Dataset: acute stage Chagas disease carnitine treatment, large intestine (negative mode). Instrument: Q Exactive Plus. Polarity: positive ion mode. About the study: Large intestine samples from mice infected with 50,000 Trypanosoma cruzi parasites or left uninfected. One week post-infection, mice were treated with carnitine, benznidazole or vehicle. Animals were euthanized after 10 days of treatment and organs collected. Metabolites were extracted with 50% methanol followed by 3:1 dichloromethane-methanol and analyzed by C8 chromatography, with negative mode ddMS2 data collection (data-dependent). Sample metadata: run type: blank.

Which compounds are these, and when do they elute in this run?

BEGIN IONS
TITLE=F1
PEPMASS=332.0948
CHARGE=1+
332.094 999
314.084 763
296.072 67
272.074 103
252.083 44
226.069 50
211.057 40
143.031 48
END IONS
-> [M+Na]+ of N-acetylneuraminate (C11H19NO9); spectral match. CC(=O)NC1C(O)CC(O)(C(=O)O)OC1C(O)C(O)CO. It comes off at 5.06 min.
Assigned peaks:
332.094 precursor
314.084 C11H17NNaO8+ (H2O lost)
272.074 C9H15NNaO7+ (C2H4O2 lost)
252.083 C10H15NNaO5+ (CH4O4 lost)
226.069 C8H13NNaO5+
211.057 C8H12NaO5+
143.031 C4H8NaO4+

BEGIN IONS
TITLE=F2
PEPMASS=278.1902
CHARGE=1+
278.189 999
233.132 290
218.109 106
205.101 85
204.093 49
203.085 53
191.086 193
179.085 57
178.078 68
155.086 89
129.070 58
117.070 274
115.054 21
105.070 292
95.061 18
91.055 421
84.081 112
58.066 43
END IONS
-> [M+H]+ of Amitriptyline (C20H23N); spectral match. CN(C)CCC=C1c2ccccc2CCc2ccccc21. It comes off at 6.35 min.
Assigned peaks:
278.189 precursor
233.132 C18H17+ (C2H7N lost)
218.109 C17H14+•
205.101 C16H13+ (C4H11N lost)
204.093 C16H12+•
191.086 C15H11+ (C5H13N lost)
179.085 C14H11+ (C6H13N lost)
178.078 C14H10+•
155.086 C12H11+
129.070 C10H9+
117.070 C9H9+
115.054 C9H7+
105.070 C8H9+
91.055 C7H7+ benzyl/tropylium
84.081 C5H10N+
58.066 C3H8N+ dimethyliminium

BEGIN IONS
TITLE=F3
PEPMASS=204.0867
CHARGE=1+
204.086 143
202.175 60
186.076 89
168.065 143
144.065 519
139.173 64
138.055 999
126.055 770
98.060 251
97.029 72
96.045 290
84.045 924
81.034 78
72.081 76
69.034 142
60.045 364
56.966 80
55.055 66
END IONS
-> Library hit: N-acetylglucosamine; C8H15NO6; [M+H-H2O]+; O1C(O)C(NC(C)=O)C(O)C(O)C1CO. Ambiguous: N-Acetyl-D-Mannosamine (CC(=O)NC(C=O)C(O)C(O)C(O)CO) fits too. It comes off at 5.08 min.
Assigned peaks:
204.086 precursor
186.076 C8H12NO4+ (H2O lost)
168.065 C8H10NO3+ (2 H2O lost)
144.065 C6H10NO3+ (C2H4O2 lost)
138.055 C7H8NO2+ (CH6O3 lost)
126.055 C6H8NO2+ (C2H6O3 lost)
98.060 C5H8NO+
97.029 C5H5O2+
96.045 C5H6NO+
84.045 C4H6NO+
81.034 C5H5O+
69.034 C4H5O+
60.045 C2H6NO+

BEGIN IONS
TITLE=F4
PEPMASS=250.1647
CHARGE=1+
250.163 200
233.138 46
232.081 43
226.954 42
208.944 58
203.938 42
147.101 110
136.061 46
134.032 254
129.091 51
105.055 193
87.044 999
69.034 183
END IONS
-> Likely formula C11H20O5 ([M+NH4]+, ion C11H24NO5+). It comes off at 5.38 min.
Assigned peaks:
250.163 precursor
233.138 C11H21O5+ (NH3 lost)
147.101 C7H15O3+
129.091 C7H13O2+
105.055 C4H9O3+
87.044 C4H7O2+
69.034 C4H5O+

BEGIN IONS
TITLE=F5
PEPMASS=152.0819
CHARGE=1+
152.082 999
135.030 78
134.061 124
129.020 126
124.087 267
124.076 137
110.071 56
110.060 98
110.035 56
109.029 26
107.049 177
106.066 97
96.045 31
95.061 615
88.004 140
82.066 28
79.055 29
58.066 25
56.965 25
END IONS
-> The ion is C7H10N3O+. It comes off at 5.56 min.
Assigned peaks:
152.082 precursor
124.087 C6H10N3+ (CO lost)
110.071 C5H8N3+ (C2H2O lost)
110.060 C6H8NO+ (CH2N2 lost)
110.035 C4H4N3O+ (C3H6 lost)
96.045 C5H6NO+ (C2H4N2 lost)
95.061 C5H7N2+ (C2H3NO lost)
82.066 C5H8N+ (C2H2N2O lost)
79.055 C6H7+ (CH3N3O lost)
58.066 C3H8N+ (C4H2N2O lost)

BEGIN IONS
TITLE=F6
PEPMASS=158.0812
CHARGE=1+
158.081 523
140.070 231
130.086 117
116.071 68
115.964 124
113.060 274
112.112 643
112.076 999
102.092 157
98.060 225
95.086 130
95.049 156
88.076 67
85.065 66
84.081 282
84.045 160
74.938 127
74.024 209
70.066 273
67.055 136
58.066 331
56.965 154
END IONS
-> The ion is C7H12NO3+. It comes off at 6.29 min.
Assigned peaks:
158.081 precursor
140.070 C7H10NO2+ (H2O lost)
130.086 C6H12NO2+ (CO lost)
116.071 C5H10NO2+ (C2H2O lost)
113.060 C6H9O2+ (CH3NO lost)
112.076 C6H10NO+ (CH2O2 lost)
102.092 C5H12NO+ (C2O2 lost)
98.060 C5H8NO+ (C2H4O2 lost)
95.049 C6H7O+ (CH5NO2 lost)
88.076 C4H10NO+ (C3H2O2 lost)
85.065 C5H9O+ (C2H3NO2 lost)
84.081 C5H10N+ (C2H2O3 lost)
84.045 C4H6NO+ (C3H6O2 lost)
74.024 C2H4NO2+ (C5H8O lost)
70.066 C4H8N+ (C3H4O3 lost)
67.055 C5H7+ (C2H5NO3 lost)
58.066 C3H8N+

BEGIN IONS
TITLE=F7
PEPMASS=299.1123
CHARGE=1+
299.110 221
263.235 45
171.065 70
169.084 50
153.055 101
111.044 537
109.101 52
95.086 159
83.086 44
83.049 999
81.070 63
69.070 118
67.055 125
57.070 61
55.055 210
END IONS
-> The ion is C14H19O7+. It comes off at 5.54 min.
Assigned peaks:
299.110 precursor
171.065 C8H11O4+
153.055 C8H9O3+
111.044 C6H7O2+
109.101 C8H13+
95.086 C7H11+
83.086 C6H11+
83.049 C5H7O+
81.070 C6H9+
69.070 C5H9+
67.055 C5H7+
57.070 C4H9+
55.055 C4H7+

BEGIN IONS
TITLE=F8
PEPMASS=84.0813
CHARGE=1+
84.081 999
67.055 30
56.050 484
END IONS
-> The ion is C5H10N+. It comes off at 4.42 min.
Structure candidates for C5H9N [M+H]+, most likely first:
Pentanenitrile, CCCCC#N 0.16
2-methyl-3-methylideneazetidine, C=C1CNC1C 0.04
other 0.80
Assigned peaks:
84.081 precursor
67.055 C5H7+ (NH3 lost)
56.050 C3H6N+ (C2H4 lost)

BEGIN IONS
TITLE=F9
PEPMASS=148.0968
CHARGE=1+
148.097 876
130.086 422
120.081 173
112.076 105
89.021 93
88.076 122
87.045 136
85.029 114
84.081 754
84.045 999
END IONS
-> The ion is C6H14NO3+. It comes off at 6.33 min.
Assigned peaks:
148.097 precursor
130.086 C6H12NO2+ (H2O lost)
112.076 C6H10NO+ (2 H2O lost)
88.076 C4H10NO+ (C2H4O2 lost)
87.045 C4H7O2+ (C2H7NO lost)
85.029 C4H5O2+ (C2H9NO lost)
84.081 C5H10N+ (CH2O2 + H2O lost)
84.045 C4H6NO+ (C2H8O2 lost)

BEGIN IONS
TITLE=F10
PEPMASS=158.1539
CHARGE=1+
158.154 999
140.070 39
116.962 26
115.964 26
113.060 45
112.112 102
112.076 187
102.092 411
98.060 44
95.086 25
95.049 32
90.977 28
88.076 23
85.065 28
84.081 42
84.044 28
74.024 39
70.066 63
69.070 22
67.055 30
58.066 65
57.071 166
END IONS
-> Likely formula C9H19NO ([M+H]+, ion C9H20NO+). It comes off at 6.56 min.
Structure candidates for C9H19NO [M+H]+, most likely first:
N,N-dibutylformamide, CCCCN(C=O)CCCC 0.12
N-(2-methylpropyl)pentanamide, CCCCC(=O)NCC(C)C 0.04
other 0.84
Assigned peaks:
158.154 precursor
112.112 C7H14N+ (C2H6O lost)
102.092 C5H12NO+ (C4H8 lost)
95.086 C7H11+ (C2H9NO lost)
88.076 C4H10NO+ (C5H10 lost)
85.065 C5H9O+ (C4H11N lost)
84.081 C5H10N+ (C4H10O lost)
70.066 C4H8N+ (C5H12O lost)
69.070 C5H9+ (C4H11NO lost)
67.055 C5H7+ (C4H13NO lost)
58.066 C3H8N+
57.071 C4H9+

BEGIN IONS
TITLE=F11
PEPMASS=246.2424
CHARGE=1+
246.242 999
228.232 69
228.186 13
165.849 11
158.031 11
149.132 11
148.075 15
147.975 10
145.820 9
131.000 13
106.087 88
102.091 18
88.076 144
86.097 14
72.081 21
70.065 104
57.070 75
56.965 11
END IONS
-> The ion is C14H32NO2+. It comes off at 6.44 min.
Assigned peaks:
246.242 precursor
228.232 C14H30NO+ (H2O lost)
57.070 C4H9+

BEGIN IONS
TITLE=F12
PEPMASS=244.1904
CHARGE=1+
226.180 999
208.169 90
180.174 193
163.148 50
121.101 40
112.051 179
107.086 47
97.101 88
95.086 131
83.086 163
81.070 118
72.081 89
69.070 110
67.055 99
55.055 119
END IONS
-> Likely formula C13H25NO3 ([M+H]+, ion C13H26NO3+). It comes off at 6.40 min.
Structure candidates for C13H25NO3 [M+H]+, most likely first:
13-amino-13-oxotridecanoic acid, NC(=O)CCCCCCCCCCCC(=O)O (in silico) 0.21
other 0.79
Assigned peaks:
226.180 C13H24NO2+ (H2O lost)
208.169 C13H22NO+ (2 H2O lost)
163.148 C12H19+ (CH7NO3 lost)
121.101 C9H13+
107.086 C8H11+
97.101 C7H13+
95.086 C7H11+
83.086 C6H11+
81.070 C6H9+
72.081 C4H10N+
69.070 C5H9+
67.055 C5H7+
55.055 C4H7+
